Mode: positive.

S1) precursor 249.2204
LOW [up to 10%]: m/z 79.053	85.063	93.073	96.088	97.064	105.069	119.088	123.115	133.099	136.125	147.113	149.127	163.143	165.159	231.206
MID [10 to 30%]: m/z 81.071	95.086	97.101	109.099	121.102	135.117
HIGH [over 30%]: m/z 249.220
The ion is C17H29O+. (p = 1.00). Elutes at 257 s.
Chance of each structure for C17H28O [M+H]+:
heptadeca-3,7,9,16-tetraen-6-ol, C=CCCCCCC=CC=CC(O)CC=CCC 14%
CC1CCCC(C2CC3CCC2(C)C3(C)C)C1=O 10%
CC1CC(CC2C3CCC(C3)C2(C)C)CCC1=O 7%
other 69%
Peak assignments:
79.053: C6H7+
81.071: C6H9+
95.086: C7H11+
97.064: C6H9O+
97.101: C7H13+
105.069: C8H9+
121.102: C9H13+
135.117: C10H15+
249.220: C17H29O+ precursor

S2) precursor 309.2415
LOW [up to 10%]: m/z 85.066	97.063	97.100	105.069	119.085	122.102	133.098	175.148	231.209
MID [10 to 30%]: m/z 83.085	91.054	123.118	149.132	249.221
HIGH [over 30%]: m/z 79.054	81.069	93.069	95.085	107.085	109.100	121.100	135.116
The ion is C19H33O3+. (p = 1.00). Elutes at 258 s.
Chance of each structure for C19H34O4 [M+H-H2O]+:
Avocadyne Acetate, C#CCCCCCCCCCCCC(O)CC(O)COC(C)=O 11%
other 89%
Peak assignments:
79.054: C6H7+
81.069: C6H9+
83.085: C6H11+
91.054: C7H7+
93.069: C7H9+
95.085: C7H11+
97.100: C7H13+
105.069: C8H9+
107.085: C8H11+
109.100: C8H13+
119.085: C9H11+
121.100: C9H13+
135.116: C10H15+
149.132: C11H17+
175.148: C13H19+
231.209: C17H27+ (C2H6O3 lost)
249.221: C17H29O+ (C2H4O2 lost)

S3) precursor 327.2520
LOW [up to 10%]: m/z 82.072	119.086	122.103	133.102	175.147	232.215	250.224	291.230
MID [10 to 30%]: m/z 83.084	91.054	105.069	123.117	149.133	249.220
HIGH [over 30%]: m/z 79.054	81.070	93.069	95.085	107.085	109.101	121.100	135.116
C19H35O4+; most likely C19H34O4 as [M+H]+. No structure assigned. (p = 0.82). Elutes at 258 s.
Chance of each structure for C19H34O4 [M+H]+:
Avocadyne Acetate, C#CCCCCCCCCCCCC(O)CC(O)COC(C)=O 30%
1,2-dihydroxyheptadec-16-yn-4-yl acetate, C#CCCCCCCCCCCCC(CC(O)CO)OC(C)=O 5%
other 65%
Peak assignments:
79.054: C6H7+
81.070: C6H9+
83.084: C6H11+
91.054: C7H7+
93.069: C7H9+
95.085: C7H11+
105.069: C8H9+
107.085: C8H11+
109.101: C8H13+
119.086: C9H11+
121.100: C9H13+
123.117: C9H15+
133.102: C10H13+
135.116: C10H15+
175.147: C13H19+
249.220: C17H29O+ (C2H6O3 lost)
291.230: C19H31O2+ (2 H2O lost)

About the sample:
Species: Homo sapiens
MS platform: maXis
Study design: Fecal swab extracts from citizen-science participants were profiled by untargeted LC-MS/MS. The design compares people who reported no antibiotic use in the past year with those who used antibiotics recently.
Material: feces (swab extract)
Method: RP C18 LC-MS/MS positive, maXis qTOF
Extract: 90% ethanol
Project: AMG 500 antibiotics 09222016
Tags: Fecal, American Gut, antibiotic
MassIVE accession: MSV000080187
